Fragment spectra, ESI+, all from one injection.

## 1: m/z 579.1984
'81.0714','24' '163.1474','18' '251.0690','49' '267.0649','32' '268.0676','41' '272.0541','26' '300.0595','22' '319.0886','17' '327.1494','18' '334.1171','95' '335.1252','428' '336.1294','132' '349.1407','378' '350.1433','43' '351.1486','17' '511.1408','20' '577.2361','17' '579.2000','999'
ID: C33H32NaO8+; most likely C33H32O8 as [M+Na]+. No structure assigned. Observed at 7.9 min.
Ranked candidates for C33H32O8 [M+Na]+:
- C=CC(C)(C)c1c2c(c(OC3c4c(ccc5ccc(=O)oc45)OC(C)(C)C3O)c3ccc(=O)oc13)C=CC(C)(C)O2, p=0.09
- C=CC(C)(C)c1c2c(cc3ccc(=O)oc13)C(OC1c3c(ccc4ccc(=O)oc34)OC(C)(C)C1O)=CC(C)(C)O2, p=0.03
- not listed, p=0.88
Peak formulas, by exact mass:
- 163.1474 C12H19+
- 267.0649 C16H11O4+
- 334.1171 C19H19NaO4+•
- 335.1252 C19H20NaO4+
- 349.1407 C20H22NaO4+
- 579.2000 C33H32NaO8+ precursor

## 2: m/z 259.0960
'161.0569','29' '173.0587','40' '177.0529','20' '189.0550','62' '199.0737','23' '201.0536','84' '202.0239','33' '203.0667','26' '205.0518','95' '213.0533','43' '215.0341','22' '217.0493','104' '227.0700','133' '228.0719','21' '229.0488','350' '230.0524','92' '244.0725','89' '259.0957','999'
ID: C15H15O4+; most likely C15H14O4 as [M+H]+. No structure assigned. Class: Coumarins and derivatives. Observed at 7.9 min.
Ranked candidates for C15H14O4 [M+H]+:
- Xanthoxyletin, COc1c2c(cc3oc(=O)ccc13)OC(C)(C)C=C2, p=0.24
- 5-Methoxyseselin, COc1cc2c(c3oc(=O)ccc13)C=CC(C)(C)O2, p=0.07
- not listed, p=0.69
Peak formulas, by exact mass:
- 173.0587 C11H9O2+ (loss of C4H6O2)
- 189.0550 C11H9O3+ (loss of C4H6O)
- 201.0536 C12H9O3+ (loss of C3H6O)
- 215.0341 C12H7O4+ (loss of C3H8)
- 217.0493 C12H9O4+ (loss of C3H6)
- 227.0700 C14H11O3+ (loss of CH4O)
- 229.0488 C13H9O4+ (loss of C2H6)
- 244.0725 C14H12O4+•
- 259.0957 C15H15O4+ precursor

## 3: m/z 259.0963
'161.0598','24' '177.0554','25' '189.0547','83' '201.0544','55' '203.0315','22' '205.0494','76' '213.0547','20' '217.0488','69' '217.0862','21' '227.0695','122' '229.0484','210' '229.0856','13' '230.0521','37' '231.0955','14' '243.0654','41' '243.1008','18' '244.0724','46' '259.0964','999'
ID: The ion is C15H15O4+. Class: Coumarins and derivatives. Observed at 8.0 min.
Peak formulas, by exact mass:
- 161.0598 C10H9O2+ (loss of C5H6O2)
- 177.0554 C10H9O3+ (loss of C5H6O)
- 189.0547 C11H9O3+ (loss of C4H6O)
- 201.0544 C12H9O3+ (loss of C3H6O)
- 205.0494 C11H9O4+ (loss of C4H6)
- 213.0547 C13H9O3+ (loss of C2H6O)
- 217.0488 C12H9O4+ (loss of C3H6)
- 217.0862 C13H13O3+ (loss of C2H2O)
- 227.0695 C14H11O3+ (loss of CH4O)
- 229.0484 C13H9O4+ (loss of C2H6)
- 229.0856 C14H13O3+ (loss of CH2O)
- 243.0654 C14H11O4+ (loss of CH4)
- 244.0724 C14H12O4+•
- 259.0964 C15H15O4+ precursor

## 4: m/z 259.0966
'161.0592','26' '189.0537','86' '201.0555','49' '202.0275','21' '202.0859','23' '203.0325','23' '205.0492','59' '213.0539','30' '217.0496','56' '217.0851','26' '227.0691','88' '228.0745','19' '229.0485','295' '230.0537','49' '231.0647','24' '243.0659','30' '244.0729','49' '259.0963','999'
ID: The ion is C15H15O4+. Class: Coumarins and derivatives. Observed at 8.0 min.
Peak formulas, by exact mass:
- 161.0592 C10H9O2+ (loss of C5H6O2)
- 189.0537 C11H9O3+ (loss of C4H6O)
- 201.0555 C12H9O3+ (loss of C3H6O)
- 205.0492 C11H9O4+ (loss of C4H6)
- 213.0539 C13H9O3+ (loss of C2H6O)
- 217.0496 C12H9O4+ (loss of C3H6)
- 217.0851 C13H13O3+ (loss of C2H2O)
- 229.0485 C13H9O4+ (loss of C2H6)
- 231.0647 C13H11O4+ (loss of C2H4)
- 243.0659 C14H11O4+ (loss of CH4)
- 244.0729 C14H12O4+•
- 259.0963 C15H15O4+ precursor

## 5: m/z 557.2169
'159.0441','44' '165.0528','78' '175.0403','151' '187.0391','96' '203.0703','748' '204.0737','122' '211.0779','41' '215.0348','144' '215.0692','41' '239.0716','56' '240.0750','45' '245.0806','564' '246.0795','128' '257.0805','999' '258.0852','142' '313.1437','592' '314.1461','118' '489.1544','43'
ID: C33H33O8+; most likely C33H32O8 as [M+H]+. No structure assigned. Class: Coumarins and derivatives. Observed at 8.0 min.
Ranked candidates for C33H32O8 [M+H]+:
- C=CC(C)(C)c1c2c(c(OC3c4c(ccc5ccc(=O)oc45)OC(C)(C)C3O)c3ccc(=O)oc13)C=CC(C)(C)O2, p=0.18
- not listed, p=0.82
Peak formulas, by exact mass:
- 159.0441 C10H7O2+
- 187.0391 C11H7O3+
- 203.0703 C12H11O3+
- 215.0348 C12H7O4+
- 215.0692 C13H11O3+
- 245.0806 C14H13O4+
- 257.0805 C15H13O4+
- 313.1437 C19H21O4+
- 489.1544 C28H25O8+ (loss of C5H8)

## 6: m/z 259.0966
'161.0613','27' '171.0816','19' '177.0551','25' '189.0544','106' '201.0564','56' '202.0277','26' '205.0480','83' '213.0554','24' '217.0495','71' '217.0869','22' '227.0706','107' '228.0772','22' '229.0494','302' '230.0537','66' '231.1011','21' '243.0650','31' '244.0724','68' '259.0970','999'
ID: The ion is C15H15O4+. Observed at 8.0 min.
Peak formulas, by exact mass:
- 177.0551 C10H9O3+ (loss of C5H6O)
- 189.0544 C11H9O3+ (loss of C4H6O)
- 213.0554 C13H9O3+ (loss of C2H6O)
- 217.0495 C12H9O4+ (loss of C3H6)
- 227.0706 C14H11O3+ (loss of CH4O)
- 229.0494 C13H9O4+ (loss of C2H6)
- 231.1011 C14H15O3+ (loss of CO)
- 243.0650 C14H11O4+ (loss of CH4)
- 244.0724 C14H12O4+•
- 259.0970 C15H15O4+ precursor

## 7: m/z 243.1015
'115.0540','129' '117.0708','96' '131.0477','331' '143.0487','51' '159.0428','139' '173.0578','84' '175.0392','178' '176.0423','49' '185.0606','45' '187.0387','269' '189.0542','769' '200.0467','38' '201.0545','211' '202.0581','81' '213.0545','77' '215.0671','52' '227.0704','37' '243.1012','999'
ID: The ion is C15H15O3+. Class: Coumarins and derivatives. Observed at 8.0 min.
Peak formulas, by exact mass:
- 115.0540 C9H7+
- 143.0487 C10H7O+
- 175.0392 C10H7O3+ (loss of C5H8)
- 187.0387 C11H7O3+ (loss of C4H8)
- 189.0542 C11H9O3+ (loss of C4H6)
- 201.0545 C12H9O3+ (loss of C3H6)
- 213.0545 C13H9O3+ (loss of C2H6)
- 227.0704 C14H11O3+ (loss of CH4)
- 243.1012 C15H15O3+ precursor

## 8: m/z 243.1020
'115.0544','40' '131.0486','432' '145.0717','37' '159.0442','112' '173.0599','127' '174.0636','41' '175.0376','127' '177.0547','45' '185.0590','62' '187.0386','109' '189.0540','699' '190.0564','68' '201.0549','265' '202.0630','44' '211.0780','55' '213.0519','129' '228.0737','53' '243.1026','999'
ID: The ion is C15H15O3+. Class: Coumarins and derivatives. Observed at 8.1 min.
Peak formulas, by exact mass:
- 115.0544 C9H7+
- 131.0486 C9H7O+
- 159.0442 C10H7O2+ (loss of C5H8O)
- 173.0599 C11H9O2+ (loss of C4H6O)
- 177.0547 C10H9O3+ (loss of C5H6)
- 185.0590 C12H9O2+ (loss of C3H6O)
- 187.0386 C11H7O3+ (loss of C4H8)
- 189.0540 C11H9O3+ (loss of C4H6)
- 201.0549 C12H9O3+ (loss of C3H6)
- 243.1026 C15H15O3+ precursor

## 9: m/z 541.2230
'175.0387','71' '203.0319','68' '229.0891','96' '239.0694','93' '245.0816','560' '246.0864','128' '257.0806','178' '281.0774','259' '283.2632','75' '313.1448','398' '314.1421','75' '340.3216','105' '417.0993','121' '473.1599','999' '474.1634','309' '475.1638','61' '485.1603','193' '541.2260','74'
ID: C33H33O7+; most likely C33H32O7 as [M+H]+. No structure assigned. Class: Coumarins and derivatives. Observed at 8.4 min.
Peak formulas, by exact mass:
- 175.0387 C10H7O3+
- 239.0694 C15H11O3+
- 245.0816 C14H13O4+
- 257.0806 C15H13O4+
- 473.1599 C28H25O7+ (loss of C5H8)
- 485.1603 C29H25O7+ (loss of C4H8)
- 541.2260 C33H33O7+ precursor

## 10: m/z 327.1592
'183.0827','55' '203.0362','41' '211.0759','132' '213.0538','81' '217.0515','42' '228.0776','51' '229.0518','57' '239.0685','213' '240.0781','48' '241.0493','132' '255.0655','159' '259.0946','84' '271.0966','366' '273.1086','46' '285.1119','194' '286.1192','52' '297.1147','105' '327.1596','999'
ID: C20H23O4+; most likely C20H22O4 as [M+H]+. No structure assigned. Observed at 8.5 min.
Ranked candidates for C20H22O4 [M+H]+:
- Dentatin, C=CC(C)(C)c1c2c(c(OC)c3ccc(=O)oc13)C=CC(C)(C)O2, p=0.29
- C=CC(C)(C)c1c(OC)c2c(c3ccc(=O)oc13)OC(C)(C)C=C2, p=0.17
- not listed, p=0.54
Peak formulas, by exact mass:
- 211.0759 C14H11O2+
- 213.0538 C13H9O3+
- 228.0776 C14H12O3+•
- 240.0781 C15H12O3+•
- 241.0493 C14H9O4+ (loss of C6H14)
- 255.0655 C15H11O4+ (loss of C5H12)
- 271.0966 C16H15O4+ (loss of C4H8)
- 285.1119 C17H17O4+ (loss of C3H6)
- 286.1192 C17H18O4+•
- 327.1596 C20H23O4+ precursor

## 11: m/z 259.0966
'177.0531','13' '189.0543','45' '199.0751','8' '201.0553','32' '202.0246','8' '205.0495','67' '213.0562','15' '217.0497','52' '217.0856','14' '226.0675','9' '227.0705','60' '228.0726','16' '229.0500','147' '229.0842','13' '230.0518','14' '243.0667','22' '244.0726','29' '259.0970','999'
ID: The ion is C15H15O4+. Class: Coumarins and derivatives. Observed at 8.5 min.
Peak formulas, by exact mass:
- 189.0543 C11H9O3+ (loss of C4H6O)
- 199.0751 C13H11O2+ (loss of C2H4O2)
- 201.0553 C12H9O3+ (loss of C3H6O)
- 205.0495 C11H9O4+ (loss of C4H6)
- 217.0497 C12H9O4+ (loss of C3H6)
- 217.0856 C13H13O3+ (loss of C2H2O)
- 227.0705 C14H11O3+ (loss of CH4O)
- 229.0500 C13H9O4+ (loss of C2H6)
- 244.0726 C14H12O4+•
- 259.0970 C15H15O4+ precursor

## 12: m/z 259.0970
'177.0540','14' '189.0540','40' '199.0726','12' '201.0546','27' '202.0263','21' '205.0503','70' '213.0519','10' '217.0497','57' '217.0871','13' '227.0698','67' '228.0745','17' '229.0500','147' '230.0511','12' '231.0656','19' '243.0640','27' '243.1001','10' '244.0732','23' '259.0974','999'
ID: The ion is C15H15O4+. Class: Coumarins and derivatives. Observed at 8.5 min.
Peak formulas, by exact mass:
- 177.0540 C10H9O3+ (loss of C5H6O)
- 189.0540 C11H9O3+ (loss of C4H6O)
- 201.0546 C12H9O3+ (loss of C3H6O)
- 202.0263 C11H6O4+•
- 205.0503 C11H9O4+ (loss of C4H6)
- 217.0497 C12H9O4+ (loss of C3H6)
- 227.0698 C14H11O3+ (loss of CH4O)
- 229.0500 C13H9O4+ (loss of C2H6)
- 231.0656 C13H11O4+ (loss of C2H4)
- 244.0732 C14H12O4+•
- 259.0974 C15H15O4+ precursor

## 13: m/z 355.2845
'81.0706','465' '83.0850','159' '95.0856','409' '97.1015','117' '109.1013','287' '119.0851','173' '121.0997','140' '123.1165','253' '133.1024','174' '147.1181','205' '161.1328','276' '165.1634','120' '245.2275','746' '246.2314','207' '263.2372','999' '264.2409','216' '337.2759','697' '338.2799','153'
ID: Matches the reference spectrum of MG 18:2: C21H38O4, ion [M+H]+. The chain is known only by its carbons and double bonds. Class: monoacylglycerol. Observed at 8.6 min.
Peak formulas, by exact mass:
- 81.0706 C6H9+
- 83.0850 C6H11+
- 95.0856 C7H11+
- 97.1015 C7H13+
- 109.1013 C8H13+
- 119.0851 C9H11+
- 123.1165 C9H15+
- 161.1328 C12H17+
- 165.1634 C12H21+
- 263.2372 C18H31O+ (loss of C3H8O3)

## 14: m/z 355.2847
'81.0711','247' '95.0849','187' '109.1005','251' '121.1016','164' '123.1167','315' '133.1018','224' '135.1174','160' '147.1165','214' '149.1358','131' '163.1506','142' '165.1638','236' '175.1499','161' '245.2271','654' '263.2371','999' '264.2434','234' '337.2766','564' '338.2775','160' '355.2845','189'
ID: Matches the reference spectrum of MG 18:2: C21H38O4, ion [M+H]+. Observed at 8.7 min.
Peak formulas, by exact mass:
- 95.0849 C7H11+
- 109.1005 C8H13+
- 121.1016 C9H13+
- 123.1167 C9H15+
- 133.1018 C10H13+
- 135.1174 C10H15+
- 147.1165 C11H15+
- 165.1638 C12H21+
- 245.2271 C18H29+
- 263.2371 C18H31O+ (loss of C3H8O3)
- 355.2845 C21H39O4+ precursor

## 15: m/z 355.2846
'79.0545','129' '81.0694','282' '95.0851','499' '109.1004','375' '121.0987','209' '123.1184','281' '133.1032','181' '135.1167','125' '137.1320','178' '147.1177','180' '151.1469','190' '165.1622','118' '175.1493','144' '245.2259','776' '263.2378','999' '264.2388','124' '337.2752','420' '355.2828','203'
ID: C21H38O4, seen as [M+H]+: MG 18:2. Observed at 8.8 min.
Peak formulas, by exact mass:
- 79.0545 C6H7+
- 81.0694 C6H9+
- 95.0851 C7H11+
- 109.1004 C8H13+
- 135.1167 C10H15+
- 137.1320 C10H17+
- 147.1177 C11H15+
- 245.2259 C18H29+
- 263.2378 C18H31O+ (loss of C3H8O3)
- 355.2828 C21H39O4+ precursor

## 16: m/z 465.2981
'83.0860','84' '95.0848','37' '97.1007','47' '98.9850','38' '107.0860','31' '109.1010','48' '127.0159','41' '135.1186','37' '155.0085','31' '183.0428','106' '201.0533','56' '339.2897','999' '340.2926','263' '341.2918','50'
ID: C23H46O7P+; most likely C23H45O7P as [M+H]+. No structure assigned. Observed at 8.9 min.
Ranked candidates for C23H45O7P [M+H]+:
- CCCCCCCCC=CCCCCCCCC(=O)OCC(O)COP(=O)(O)OCC, p=0.48
- CCCCCCCCC=CCCCCCCCC(=O)OCC(O)COP(=O)(OC)OC, p=0.19
- not listed, p=0.33
Peak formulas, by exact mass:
- 83.0860 C6H11+
- 97.1007 C7H13+
- 109.1010 C8H13+
- 127.0159 C2H8O4P+
- 339.2897 C21H39O3+

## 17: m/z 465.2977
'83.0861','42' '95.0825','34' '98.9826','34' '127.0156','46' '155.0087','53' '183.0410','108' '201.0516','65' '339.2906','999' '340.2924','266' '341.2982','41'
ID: C23H46O7P+; most likely C23H45O7P as [M+H]+. No structure assigned. Observed at 8.9 min.
Ranked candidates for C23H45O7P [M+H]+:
- CCCCCCCCC=CCCCCCCCC(=O)OCC(O)COP(=O)(O)OCC, p=0.48
- CCCCCCCCC=CCCCCCCCC(=O)OCC(O)COP(=O)(OC)OC, p=0.19
- not listed, p=0.33
Peak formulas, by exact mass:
- 83.0861 C6H11+
- 127.0156 C2H8O4P+
- 183.0410 C5H12O5P+
- 201.0516 C5H14O6P+
- 339.2906 C21H39O3+

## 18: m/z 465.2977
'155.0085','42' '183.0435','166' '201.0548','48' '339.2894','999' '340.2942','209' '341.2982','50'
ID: C23H46O7P+; most likely C23H45O7P as [M+H]+. No structure assigned. Class: Glycerophospholipids. Observed at 8.9 min.
Ranked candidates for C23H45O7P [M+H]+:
- CCCCCCCCC=CCCCCCCCC(=O)OCC(O)COP(=O)(O)OCC, p=0.48
- CCCCCCCCC=CCCCCCCCC(=O)OCC(O)COP(=O)(OC)OC, p=0.19
- not listed, p=0.33
Peak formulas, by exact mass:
- 339.2894 C21H39O3+

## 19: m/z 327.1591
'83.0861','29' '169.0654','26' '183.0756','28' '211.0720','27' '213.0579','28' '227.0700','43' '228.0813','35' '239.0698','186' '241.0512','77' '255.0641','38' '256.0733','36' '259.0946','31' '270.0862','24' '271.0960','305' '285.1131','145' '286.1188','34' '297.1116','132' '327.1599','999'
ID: The ion is C20H23O4+. Observed at 9.0 min.
Peak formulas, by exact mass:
- 83.0861 C6H11+
- 169.0654 C12H9O+
- 227.0700 C14H11O3+
- 239.0698 C15H11O3+ (loss of C5H12O)
- 255.0641 C15H11O4+ (loss of C5H12)
- 256.0733 C15H12O4+•
- 271.0960 C16H15O4+ (loss of C4H8)
- 285.1131 C17H17O4+ (loss of C3H6)
- 297.1116 C18H17O4+ (loss of C2H6)
- 327.1599 C20H23O4+ precursor

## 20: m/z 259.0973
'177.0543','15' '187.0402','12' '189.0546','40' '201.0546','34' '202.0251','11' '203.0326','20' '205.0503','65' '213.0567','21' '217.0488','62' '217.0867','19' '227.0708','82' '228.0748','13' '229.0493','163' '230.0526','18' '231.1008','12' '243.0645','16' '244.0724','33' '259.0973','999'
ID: The ion is C15H15O4+. Class: Coumarins and derivatives. Observed at 9.1 min.
Peak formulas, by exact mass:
- 177.0543 C10H9O3+ (loss of C5H6O)
- 189.0546 C11H9O3+ (loss of C4H6O)
- 201.0546 C12H9O3+ (loss of C3H6O)
- 205.0503 C11H9O4+ (loss of C4H6)
- 217.0488 C12H9O4+ (loss of C3H6)
- 217.0867 C13H13O3+ (loss of C2H2O)
- 227.0708 C14H11O3+ (loss of CH4O)
- 229.0493 C13H9O4+ (loss of C2H6)
- 231.1008 C14H15O3+ (loss of CO)
- 243.0645 C14H11O4+ (loss of CH4)
- 244.0724 C14H12O4+•
- 259.0973 C15H15O4+ precursor

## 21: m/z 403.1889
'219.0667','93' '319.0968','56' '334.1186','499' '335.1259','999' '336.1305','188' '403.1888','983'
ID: C24H28NaO4+; most likely C24H28O4 as [M+Na]+. No structure assigned. Observed at 9.2 min.
Ranked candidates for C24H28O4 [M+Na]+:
- Ponfolin, C=CC(C)(C)Oc1c2c(c(C(C)(C)C=C)c3oc(=O)ccc13)OC(C)(C)C=C2, p=0.26
- Clausarin, C=CC(C)(C)c1cc2c(O)c3c(c(C(C)(C)C=C)c2oc1=O)OC(C)(C)C=C3, p=0.04
- not listed, p=0.70
Peak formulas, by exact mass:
- 334.1186 C19H19NaO4+•
- 335.1259 C19H20NaO4+ (loss of C5H8)
- 403.1888 C24H28NaO4+ precursor

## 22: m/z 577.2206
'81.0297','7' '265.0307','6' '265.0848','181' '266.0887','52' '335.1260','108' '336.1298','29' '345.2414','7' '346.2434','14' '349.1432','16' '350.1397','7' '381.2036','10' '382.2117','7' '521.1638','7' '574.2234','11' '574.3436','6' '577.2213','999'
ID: C34H34NaO7+; most likely C34H34O7 as [M+Na]+. No structure assigned. Class: Coumarins and derivatives. Observed at 9.5 min.
Ranked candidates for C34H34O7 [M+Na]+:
- C=CC(C)(C)c1c2c3c(c4ccc(=O)oc14)OC(C)(C=Cc1c(OC)ccc4ccc(=O)oc14)CC3CC(C)(C)O2, p=0.12
- C=CC(C)(C)c1c2c3c(c4ccc(=O)oc14)OC(C)(C=Cc1cc4ccc(=O)oc4cc1OC)CC3CC(C)(C)O2 (in silico), p=0.07
- not listed, p=0.81
Peak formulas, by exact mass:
- 265.0848 C17H13O3+
- 335.1260 C19H20NaO4+
- 349.1432 C22H21O4+
- 577.2213 C34H34NaO7+ precursor

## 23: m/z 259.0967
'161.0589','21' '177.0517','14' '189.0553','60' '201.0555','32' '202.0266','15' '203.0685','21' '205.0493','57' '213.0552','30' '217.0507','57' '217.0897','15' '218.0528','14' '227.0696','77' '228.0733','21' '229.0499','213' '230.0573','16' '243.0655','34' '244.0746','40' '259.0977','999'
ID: The ion is C15H15O4+. Class: Coumarins and derivatives. Observed at 9.6 min.
Peak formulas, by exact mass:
- 161.0589 C10H9O2+ (loss of C5H6O2)
- 189.0553 C11H9O3+ (loss of C4H6O)
- 201.0555 C12H9O3+ (loss of C3H6O)
- 205.0493 C11H9O4+ (loss of C4H6)
- 213.0552 C13H9O3+ (loss of C2H6O)
- 227.0696 C14H11O3+ (loss of CH4O)
- 229.0499 C13H9O4+ (loss of C2H6)
- 243.0655 C14H11O4+ (loss of CH4)
- 259.0977 C15H15O4+ precursor

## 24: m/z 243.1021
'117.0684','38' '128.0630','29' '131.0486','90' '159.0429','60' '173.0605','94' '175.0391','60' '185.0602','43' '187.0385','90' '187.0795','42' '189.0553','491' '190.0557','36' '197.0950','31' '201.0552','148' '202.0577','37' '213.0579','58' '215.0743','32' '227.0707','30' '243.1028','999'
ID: The ion is C15H15O3+. Class: Coumarins and derivatives. Observed at 9.8 min.
Peak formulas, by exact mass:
- 131.0486 C9H7O+
- 173.0605 C11H9O2+ (loss of C4H6O)
- 175.0391 C10H7O3+ (loss of C5H8)
- 185.0602 C12H9O2+ (loss of C3H6O)
- 187.0385 C11H7O3+ (loss of C4H8)
- 189.0553 C11H9O3+ (loss of C4H6)
- 201.0552 C12H9O3+ (loss of C3H6)
- 227.0707 C14H11O3+ (loss of CH4)
- 243.1028 C15H15O3+ precursor

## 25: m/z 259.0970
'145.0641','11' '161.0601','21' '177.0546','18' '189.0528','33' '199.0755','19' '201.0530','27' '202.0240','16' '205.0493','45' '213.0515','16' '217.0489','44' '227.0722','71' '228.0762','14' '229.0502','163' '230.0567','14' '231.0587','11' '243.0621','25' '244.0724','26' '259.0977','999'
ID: C15H15O4+; most likely C15H14O4 as [M+H]+. No structure assigned. Class: Coumarins and derivatives. Observed at 10.2 min.
Ranked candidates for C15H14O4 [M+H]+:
- Xanthoxyletin, COc1c2c(cc3oc(=O)ccc13)OC(C)(C)C=C2, p=0.24
- 5-Methoxyseselin, COc1cc2c(c3oc(=O)ccc13)C=CC(C)(C)O2, p=0.07
- not listed, p=0.69
Peak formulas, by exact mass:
- 145.0641 C10H9O+
- 161.0601 C10H9O2+ (loss of C5H6O2)
- 177.0546 C10H9O3+ (loss of C5H6O)
- 199.0755 C13H11O2+ (loss of C2H4O2)
- 205.0493 C11H9O4+ (loss of C4H6)
- 217.0489 C12H9O4+ (loss of C3H6)
- 229.0502 C13H9O4+ (loss of C2H6)
- 244.0724 C14H12O4+•
- 259.0977 C15H15O4+ precursor

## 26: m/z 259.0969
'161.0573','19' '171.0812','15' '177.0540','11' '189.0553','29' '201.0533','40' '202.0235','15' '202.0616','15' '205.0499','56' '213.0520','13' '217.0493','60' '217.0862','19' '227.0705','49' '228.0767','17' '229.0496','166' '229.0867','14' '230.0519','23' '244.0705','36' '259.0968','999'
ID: The ion is C15H15O4+. Class: Coumarins and derivatives. Observed at 10.2 min.
Peak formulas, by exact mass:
- 171.0812 C12H11O+ (loss of C3H4O3)
- 177.0540 C10H9O3+ (loss of C5H6O)
- 189.0553 C11H9O3+ (loss of C4H6O)
- 205.0499 C11H9O4+ (loss of C4H6)
- 217.0493 C12H9O4+ (loss of C3H6)
- 217.0862 C13H13O3+ (loss of C2H2O)
- 227.0705 C14H11O3+ (loss of CH4O)
- 229.0496 C13H9O4+ (loss of C2H6)
- 229.0867 C14H13O3+ (loss of CH2O)
- 259.0968 C15H15O4+ precursor

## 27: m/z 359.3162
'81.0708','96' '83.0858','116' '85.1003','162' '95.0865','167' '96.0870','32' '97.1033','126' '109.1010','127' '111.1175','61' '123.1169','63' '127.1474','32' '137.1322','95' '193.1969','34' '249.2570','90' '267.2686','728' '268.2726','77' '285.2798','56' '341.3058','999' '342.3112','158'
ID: Tentative: MG 18:0 (C21H42O4, [M+H]+). Compound class: monoacylglycerol. Observed at 10.3 min.
Peak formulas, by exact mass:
- 81.0708 C6H9+
- 83.0858 C6H11+
- 85.1003 C6H13+
- 95.0865 C7H11+
- 109.1010 C8H13+
- 111.1175 C8H15+
- 123.1169 C9H15+
- 137.1322 C10H17+
- 249.2570 C18H33+
- 267.2686 C18H35O+ (loss of C3H8O3)
- 285.2798 C18H37O2+ (loss of C3H6O2)
- 341.3058 C21H41O3+ (loss of H2O)

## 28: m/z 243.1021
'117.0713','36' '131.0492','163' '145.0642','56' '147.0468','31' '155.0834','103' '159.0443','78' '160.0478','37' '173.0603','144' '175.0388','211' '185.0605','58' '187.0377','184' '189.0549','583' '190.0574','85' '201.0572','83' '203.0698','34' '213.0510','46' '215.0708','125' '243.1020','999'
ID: The ion is C15H15O3+. Class: Coumarins and derivatives. Observed at 10.4 min.
Peak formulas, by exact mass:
- 131.0492 C9H7O+
- 145.0642 C10H9O+ (loss of C5H6O2)
- 159.0443 C10H7O2+ (loss of C5H8O)
- 173.0603 C11H9O2+ (loss of C4H6O)
- 175.0388 C10H7O3+ (loss of C5H8)
- 185.0605 C12H9O2+ (loss of C3H6O)
- 189.0549 C11H9O3+ (loss of C4H6)
- 203.0698 C12H11O3+ (loss of C3H4)
- 215.0708 C13H11O3+ (loss of C2H4)
- 243.1020 C15H15O3+ precursor

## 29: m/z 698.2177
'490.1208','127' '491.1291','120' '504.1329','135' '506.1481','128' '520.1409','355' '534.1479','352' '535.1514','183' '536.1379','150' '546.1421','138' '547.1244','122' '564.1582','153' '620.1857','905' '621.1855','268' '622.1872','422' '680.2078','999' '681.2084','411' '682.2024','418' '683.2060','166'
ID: Ion C31H38F2N3O11S+; neutral C31H37F2N3O11S, RDBE 14; structure open. Observed at 10.9 min.
Peak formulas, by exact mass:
- 620.1857 C29H32F2N3O8S+ (loss of C2H6O3)
- 621.1855 C30H33F2NO9S+•
- 680.2078 C31H36F2N3O10S+ (loss of H2O)
- 682.2024 C31H36F2N2O11S+•

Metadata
Source: Citrus sinensis
Instrument: maXis 4G
Preparation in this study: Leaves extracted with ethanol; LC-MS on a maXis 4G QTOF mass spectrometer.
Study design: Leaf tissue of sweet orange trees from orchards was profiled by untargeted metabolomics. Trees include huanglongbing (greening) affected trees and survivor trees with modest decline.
Method: maXis 4G LC-MS
Material: leaf
Extract: ethanol
Data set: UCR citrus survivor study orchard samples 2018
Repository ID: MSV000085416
